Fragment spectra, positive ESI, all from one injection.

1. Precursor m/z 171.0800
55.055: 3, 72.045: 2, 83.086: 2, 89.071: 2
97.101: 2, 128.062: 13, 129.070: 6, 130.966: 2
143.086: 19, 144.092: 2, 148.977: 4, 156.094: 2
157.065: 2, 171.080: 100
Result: The ion is C12H11O+. (p = 1.00). Eluted at 6.1 min.
Fragment ions: 55.055 C4H7+; 128.062 C10H8+•; 129.070 C10H9+; 143.086 C11H11+; 157.065 C11H9O+; 171.080 C12H11O+ (precursor)

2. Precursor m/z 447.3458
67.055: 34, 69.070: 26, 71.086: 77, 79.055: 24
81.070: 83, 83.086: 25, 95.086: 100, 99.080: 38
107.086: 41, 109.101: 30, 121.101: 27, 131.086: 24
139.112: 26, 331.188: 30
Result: The ion is C28H47O4+. Likely class: Fatty Acyls. (p = 0.95). Eluted at 6.1 min.
Fragment ions: 67.055 C5H7+; 69.070 C5H9+; 71.086 C5H11+; 79.055 C6H7+; 81.070 C6H9+; 83.086 C6H11+; 95.086 C7H11+; 99.080 C6H11O+; 107.086 C8H11+; 109.101 C8H13+; 121.101 C9H13+; 131.086 C10H11+; 139.112 C9H15O+

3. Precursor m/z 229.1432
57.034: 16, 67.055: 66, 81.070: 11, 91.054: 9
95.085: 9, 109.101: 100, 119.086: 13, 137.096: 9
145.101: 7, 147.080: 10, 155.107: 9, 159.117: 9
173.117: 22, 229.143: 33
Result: C12H21O4+; most likely C12H20O4 as [M+H]+. No structure assigned. (p = 0.93). Eluted at 6.1 min.
Fragment ions: 57.034 C3H5O+; 67.055 C5H7+; 81.070 C6H9+; 91.054 C7H7+; 95.085 C7H11+; 109.101 C8H13+; 119.086 C9H11+; 137.096 C9H13O+; 145.101 C11H13+; 147.080 C10H11O+; 155.107 C9H15O2+; 173.117 C9H17O3+; 229.143 C12H21O4+ (precursor)

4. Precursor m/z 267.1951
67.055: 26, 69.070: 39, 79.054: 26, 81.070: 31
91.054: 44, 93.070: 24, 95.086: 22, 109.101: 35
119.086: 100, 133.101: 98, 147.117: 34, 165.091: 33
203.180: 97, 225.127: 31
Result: The ion is C16H27O3+. (p = 0.99). Eluted at 6.0 min.
Fragment ions: 67.055 C5H7+; 69.070 C5H9+; 79.054 C6H7+; 81.070 C6H9+; 91.054 C7H7+; 93.070 C7H9+; 95.086 C7H11+; 109.101 C8H13+; 119.086 C9H11+; 133.101 C10H13+; 147.117 C11H15+; 165.091 C10H13O2+; 203.180 C15H23+

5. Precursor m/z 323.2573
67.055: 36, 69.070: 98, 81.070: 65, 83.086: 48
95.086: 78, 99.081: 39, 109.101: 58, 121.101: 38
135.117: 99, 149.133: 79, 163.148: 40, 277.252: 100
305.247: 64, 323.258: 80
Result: C20H35O3+; most likely C20H34O3 as [M+H]+. No structure assigned. Likely class: Prenol lipids. (p = 0.86). Eluted at 6.0 min.
Fragment ions: 67.055 C5H7+; 69.070 C5H9+; 81.070 C6H9+; 83.086 C6H11+; 95.086 C7H11+; 99.081 C6H11O+; 109.101 C8H13+; 121.101 C9H13+; 135.117 C10H15+; 149.133 C11H17+; 163.148 C12H19+; 277.252 C19H33O+; 305.247 C20H33O2+; 323.258 C20H35O3+ (precursor)
Candidates for C20H34O3 [M+H]+, with the chance of each: Imbricatolic Acid, C=C1CCC2C(C)(C(=O)O)CCCC2(C)C1CCC(C)CCO (13%); other (87%)

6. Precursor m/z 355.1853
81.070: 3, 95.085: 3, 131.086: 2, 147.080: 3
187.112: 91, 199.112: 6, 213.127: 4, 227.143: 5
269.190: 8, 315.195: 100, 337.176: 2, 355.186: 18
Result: Not annotated. Eluted at 6.0 min.

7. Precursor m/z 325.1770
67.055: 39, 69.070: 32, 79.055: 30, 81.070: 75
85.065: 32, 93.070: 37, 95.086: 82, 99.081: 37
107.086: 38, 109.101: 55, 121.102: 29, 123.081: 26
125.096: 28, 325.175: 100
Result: Best ion formula, uncertain: C19H26NaO3+. (p = 0.68). Eluted at 6.1 min.
Fragment ions: 67.055 C5H7+; 69.070 C5H9+; 79.055 C6H7+; 81.070 C6H9+; 85.065 C5H9O+; 93.070 C7H9+; 95.086 C7H11+; 99.081 C6H11O+; 107.086 C8H11+; 109.101 C8H13+; 121.102 C9H13+; 123.081 C8H11O+; 125.096 C8H13O+; 325.175 C19H26NaO3+ (precursor)
Candidates for C19H26O3 [M+Na]+, with the chance of each: formestane, CC12CCC3C(CCC4=C(O)C(=O)CCC43C)C1CCC2=O (12%); other (88%)

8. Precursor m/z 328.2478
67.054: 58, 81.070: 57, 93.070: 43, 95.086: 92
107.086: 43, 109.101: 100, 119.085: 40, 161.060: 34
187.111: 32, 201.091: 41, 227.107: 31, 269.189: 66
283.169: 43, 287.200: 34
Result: C18H34NO4+; most likely C18H30O4 as [M+NH4]+. No structure assigned. (p = 0.98). Eluted at 6.2 min.
Fragment ions: 67.054 C5H7+; 81.070 C6H9+; 93.070 C7H9+; 95.086 C7H11+; 107.086 C8H11+; 109.101 C8H13+; 119.085 C9H11+; 161.060 C10H9O2+

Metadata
Instrument: Q Exactive
Preparation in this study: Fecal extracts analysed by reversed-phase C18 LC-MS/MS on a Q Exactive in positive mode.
Run type: medium control
Study: ONR Primary - Rat - fecal
Tags: ONR, Stool, metabolomics, sleep, GNPS
Repository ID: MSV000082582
